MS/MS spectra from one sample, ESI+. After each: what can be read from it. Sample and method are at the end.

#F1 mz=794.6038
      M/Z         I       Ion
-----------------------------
 184.0731       199 C5H15NO4P+
 652.5391         7
 653.5414        47
 724.4988         6
 783.5751       103
 792.0941        10
 794.6032       999 C46H85NO7P+ precursor
Assignment: Level 3: PC O-38:5 | C46H84NO7P | [M+H]+. Sum composition; the individual chains are not resolved. Observed at 6.7 min.

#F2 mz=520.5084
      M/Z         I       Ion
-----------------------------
 252.2686        88 C17H34N+
 264.2687       999 C18H34N+
 282.2797       136 C18H36NO+
 502.4998        73 C34H64NO+ (loss of H2O)
 520.5078       773 C34H66NO2+ precursor
Assignment: Ion formula C34H66NO2+; adduct and structure open. Likely class: Sphingolipids. (p = 1.00). Observed at 6.8 min.

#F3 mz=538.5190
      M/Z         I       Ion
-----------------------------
 252.2689        74 C17H34N+
 264.2687       896 C18H34N+
 282.2784       126 C18H36NO+
 490.4972        31
 502.4972        94 C34H64NO+ (loss of 2 H2O)
 520.5082       999 C34H66NO2+ (loss of H2O)
 538.5197        98 C34H68NO3+ precursor
Assignment: Level 3: Cer 18:1;O2/16:0 | C34H67NO3 | [M+H]+. Observed at 6.8 min.

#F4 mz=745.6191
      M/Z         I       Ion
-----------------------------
 184.0723       393
 264.2679        33 C18H34N+
 445.3657        26
 710.5902       133
 745.6188       999 C42H86N2O6P+ precursor
Assignment: SM 37:1;O2, C42H85N2O6P, [M+H]+; sphingomyelin by its class-specific fragments. Only the total of carbons and double bonds is known. Observed at 6.8 min.

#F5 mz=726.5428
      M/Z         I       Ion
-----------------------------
 337.2740       286 C21H37O3+
 339.2899       195 C21H39O3+
 388.2599       107 C20H39NO4P+
 390.2759       150 C20H41NO4P+
 577.5185       693 C37H69O4+ (loss of C4H8NO3P)
 585.5222       182 C39H69O3+ (loss of C2H8NO4P)
 718.5406       247
 726.5421       999 C41H77NO7P+ precursor
Assignment: Ion C41H77NO7P+, likely [M+H]+ of C41H76NO7P; structure open. Likely class: Glycerophospholipids. (p = 0.97). Observed at 6.8 min.

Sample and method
Organism or sample type: Rattus norvegicus
Study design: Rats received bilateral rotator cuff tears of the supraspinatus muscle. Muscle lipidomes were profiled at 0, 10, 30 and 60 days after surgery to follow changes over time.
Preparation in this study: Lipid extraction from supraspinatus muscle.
Time: 60 days after surgery
Health: rotator cuff tear
Setting: right shoulder
Material: supraspinatus muscle
Project: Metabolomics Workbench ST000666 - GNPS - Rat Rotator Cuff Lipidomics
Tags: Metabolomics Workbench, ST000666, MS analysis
